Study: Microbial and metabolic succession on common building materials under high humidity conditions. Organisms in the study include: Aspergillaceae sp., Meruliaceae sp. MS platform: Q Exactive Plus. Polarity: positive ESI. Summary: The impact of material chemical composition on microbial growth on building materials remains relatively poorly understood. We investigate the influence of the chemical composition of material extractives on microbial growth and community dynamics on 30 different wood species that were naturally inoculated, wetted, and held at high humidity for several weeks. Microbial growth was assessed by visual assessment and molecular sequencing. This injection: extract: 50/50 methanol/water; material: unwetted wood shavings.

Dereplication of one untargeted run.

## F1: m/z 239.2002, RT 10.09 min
81.0697:999[C6H9+] 99.0802:709[C6H11O+] 93.0697:423[C7H9+] 121.1010:303[C9H13+] 147.1167:233 95.0854:201[C7H11+] 109.1010:153[C8H13+] 105.0697:135[C8H9+] 105.0333:131 107.0852:113[C8H11+]
Ion C15H27O2+, likely [M+H]+ of C15H26O2; structure open.

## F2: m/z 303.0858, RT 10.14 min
137.0596:999[C8H9O2+] 153.0544:598[C8H9O3+] 151.0752:587[C9H11O2+] 123.0439:548[C7H7O2+] 275.0908:182[C15H15O5+ (CO lost)] 167.0700:175[C9H11O3+] 303.0845:152[precursor] 288.0607:63 177.0544:59[C10H9O3+] 152.0784:57
Ion C16H15O6+, likely [M+H]+ of C16H14O6; structure open.

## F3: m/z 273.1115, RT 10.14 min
107.0489:999[C7H7O+] 167.0700:681[C9H11O3+] 255.0647:355 137.0595:293[C8H9O2+] 149.0594:143[C9H9O2+] 93.0697:142[C7H9+] 81.0697:45[C6H9+] 273.1119:43[precursor]
Ion C16H17O4+, likely [M+H]+ of C16H16O4; structure open. Likely class: Linear 1,3-diarylpropanoids.
Structure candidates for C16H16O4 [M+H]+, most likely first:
  COc1cc(O)ccc1C(=O)CCc1ccc(O)cc1 0.18
  not listed 0.82

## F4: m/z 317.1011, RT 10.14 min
135.0439:999[C8H7O2+] 179.0700:314[C10H11O3+] 163.0388:297[C9H7O3+] 151.0752:254[C9H11O2+] 107.0490:156[C7H7O+] 137.0595:144[C8H9O2+] 257.0804:132[C15H13O4+ (C2H4O2 lost)] 147.0439:117[C9H7O2+] 289.1066:113[C16H17O5+ (CO lost)] 229.0858:101[C14H13O3+ (C3H4O3 lost)]
Ion C17H17O6+, likely [M+H]+ of C17H16O6; structure open.
Structure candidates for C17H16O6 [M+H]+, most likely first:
  COc1cc(C2COc3cc(O)ccc3C2=O)cc(OC)c1O 0.10
  violanone, COc1ccc(C2COc3cc(O)ccc3C2=O)c(OC)c1O 0.09
  COc1cc(C2COc3cc(O)ccc3C2=O)cc(O)c1OC (in silico) 0.08
  not listed 0.73

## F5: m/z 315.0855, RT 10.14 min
315.0855:999[precursor] 181.0493:440[C9H9O4+] 300.0623:203[C16H12O6+•] 282.0515:105[C16H10O5+•] 254.0570:60[C15H10O4+•] 255.0641:33[C15H11O4+ (C2H4O2 lost)] 283.0592:27[C16H11O5+ (CH4O lost)] 299.0550:25[C16H11O6+ (CH4 lost)] 163.0385:22[C9H7O3+] 301.0659:18
The ion is C17H15O6+.

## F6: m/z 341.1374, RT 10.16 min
151.0751:999[C9H11O2+] 203.0698:193[C12H11O3+] 185.0596:143[C12H9O2+] 152.0784:52 121.0646:43[C8H9O+]
Ion formula probably C20H21O5+.

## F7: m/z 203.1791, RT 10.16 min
203.1791:999[precursor] 147.1165:470[C11H15+ (C4H8 lost)] 133.1009:391[C10H13+ (C5H10 lost)] 95.0854:317[C7H11+] 119.0853:302[C9H11+ (C6H12 lost)] 109.1011:277[C8H13+ (C7H10 lost)] 161.1322:176[C12H17+ (C3H6 lost)] 105.0695:174[C8H9+ (C7H14 lost)] 81.0696:172[C6H9+] 121.1010:137[C9H13+ (C6H10 lost)]
The ion is C15H23+.

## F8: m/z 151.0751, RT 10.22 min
151.0751:999[precursor] 121.0646:728[C8H9O+ (CH2O lost)] 139.0751:209 91.0541:137[C7H7+ (C2H4O2 lost)] 73.0647:69 105.0697:64[C8H9+ (CH2O2 lost)] 122.0679:48 89.0596:47 115.9641:32
The ion is C9H11O2+.

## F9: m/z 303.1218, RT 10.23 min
123.0438:999[C7H7O2+] 167.0700:687[C9H11O3+] 107.0489:297[C7H7O+] 161.0594:205[C10H9O2+] 133.0646:112[C9H9O+] 149.0596:62[C9H9O2+] 79.0541:62[C6H7+] 105.0697:40[C8H9+]
Ion C17H19O5+, likely [M+H]+ of C17H18O5; structure open. Likely class: Isoflavonoids.
Structure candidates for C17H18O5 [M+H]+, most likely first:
  COc1ccc(C2COc3cc(O)ccc3C2)c(OC)c1O 0.35
  3-(2-Hydroxy-3,4-dimethoxyphenyl)-7-chromanol, COc1ccc(C2COc3cc(O)ccc3C2)c(O)c1OC 0.14
  Sphaerosin, COc1c(O)ccc(C2COc3cc(O)ccc3C2)c1OC 0.07
  COc1cc(C2COc3cc(O)ccc3C2)cc(O)c1OC 0.05
  COc1cc(OC)c(C2COc3cc(O)ccc3C2)cc1O (in silico) 0.03
  not listed 0.36

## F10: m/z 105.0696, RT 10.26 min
105.0697:999[precursor] 79.0539:180[C6H7+ (C2H2 lost)] 103.0538:125 95.0489:115 65.0387:34[C5H5+ (C3H4 lost)] 77.0383:30[C6H5+ (C2H4 lost)]
The ion is C8H9+. May be an in-source fragment.

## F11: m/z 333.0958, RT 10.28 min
151.0388:999[C8H7O3+] 167.0700:385[C9H11O3+] 179.0336:188[C9H7O4+] 179.0697:141[C10H11O3+] 107.0490:96[C7H7O+] 123.0438:73[C7H7O2+] 333.0940:58[precursor] 152.0421:43
The ion is C17H17O7+. Likely class: Isoflavonoids.

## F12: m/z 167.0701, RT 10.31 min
167.0700:999[precursor] 107.0489:514[C7H7O+ (C2H4O2 lost)] 137.0595:458[C8H9O2+ (CH2O lost)] 79.0541:198[C6H7+ (C3H4O3 lost)] 139.0751:160[C8H11O2+ (CO lost)] 124.0517:115[C7H8O2+•] 152.0470:61[C8H8O3+•] 111.0203:40 108.0522:33 149.0596:21[C9H9O2+ (H2O lost)]
The ion is C9H11O3+. May be an in-source fragment.

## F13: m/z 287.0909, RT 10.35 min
153.0544:999[C8H9O3+] 151.0388:691[C8H7O3+] 123.0439:542[C7H7O2+] 230.0887:214 287.0884:152[precursor] 177.0553:132[C10H9O3+] 163.0387:97[C9H7O3+] 151.0755:70[C9H11O2+] 259.0975:56 107.0490:44[C7H7O+]
Ion C16H15O5+, likely [M+H]+ of C16H14O5; structure open. Likely class: Isoflavonoids.

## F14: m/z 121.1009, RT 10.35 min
93.0697:999[C7H9+ (C2H4 lost)] 121.1008:465[precursor] 79.0542:324[C6H7+ (C3H6 lost)] 105.0696:301[C8H9+ (CH4 lost)] 91.0540:213[C7H7+ (C2H6 lost)]
The ion is C9H13+.

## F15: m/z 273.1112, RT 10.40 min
137.0596:999[C8H9O2+] 123.0439:846[C7H7O2+] 138.0629:331 163.0751:193[C10H11O2+] 151.0752:142[C9H11O2+] 121.0284:90[C7H5O2+] 149.0600:87[C9H9O2+] 107.0492:61[C7H7O+] 213.0909:60[C14H13O2+ (C2H4O2 lost)] 124.0474:53
The ion is C16H17O4+. Likely class: Isoflavonoids.

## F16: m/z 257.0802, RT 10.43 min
257.0802:999[precursor] 137.0231:879[C7H5O3+] 147.0438:480[C9H7O2+] 239.0699:140[C15H11O3+ (H2O lost)] 211.0748:130[C14H11O2+ (CH2O2 lost)] 81.0698:71 242.0562:59 95.0852:37 109.1009:36 163.0386:36[C9H7O3+ (C6H6O lost)]
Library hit: isoliquiritigenin; C15H12O4; [M+H]+; O=C(C=Cc1ccc(O)cc1)c1ccc(O)cc1O. The isomer Liquiritigenin (O=C1CC(c2ccc(O)cc2)Oc2cc(O)ccc21) fits about as well. Belongs to Linear 1,3-diarylpropanoids.

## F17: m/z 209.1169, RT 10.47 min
194.0933:999[C11H14O3+•] 178.0984:565[C11H14O2+•] 209.1167:554[precursor] 181.0855:417[C10H13O3+ (C2H4 lost)] 177.0905:189[C11H13O2+ (CH4O lost)] 121.0645:152[C8H9O+ (C4H8O2 lost)] 162.0672:145[C10H10O2+•] 179.0700:129[C10H11O3+ (C2H6 lost)] 168.0776:122[C9H12O3+•] 166.0622:103[C9H10O3+•]
The ion is C12H17O3+.
Structure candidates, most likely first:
  alpha-Asarone, CC=Cc1cc(OC)c(OC)cc1OC as [M+H]+ 0.06
  Isoelemicin, CC=Cc1cc(OC)c(OC)c(OC)c1 as [M+H]+ 0.06
  1-(3,4,5-trimethoxyphenyl)propan-2-ol, COc1cc(CC(C)O)cc(OC)c1OC as [M+H-H2O]+ (in silico) 0.03
  not listed 0.85

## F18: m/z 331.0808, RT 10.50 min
331.0801:999[precursor] 149.0596:858[C9H9O2+] 135.1165:346 316.0574:214[C16H12O7+•] 271.0596:202[C15H11O5+ (C2H4O2 lost)] 299.0549:182[C16H11O6+ (CH4O lost)] 179.0700:156[C10H11O3+] 177.0543:155[C10H9O3+] 95.0854:146 298.0462:125[C16H10O6+•]
The ion is C17H15O7+.

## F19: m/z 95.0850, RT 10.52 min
95.0854:999[precursor] 67.0542:781[C5H7+ (C2H4 lost)] 93.0698:148 55.0544:101[C4H7+ (C3H4 lost)] 65.0385:44[C5H5+ (C2H6 lost)]
The ion is C7H11+.

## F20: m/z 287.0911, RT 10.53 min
153.0543:999[C8H9O3+] 151.0750:692[C9H11O2+] 287.0905:594[precursor] 151.0388:539[C8H7O3+] 123.0438:510[C7H7O2+] 149.0597:294[C9H9O2+] 147.0437:279[C9H7O2+] 167.0336:233[C8H7O4+] 131.0489:211[C9H7O+] 163.0384:206[C9H7O3+]
Ion C16H15O5+, likely [M+H]+ of C16H14O5; structure open.
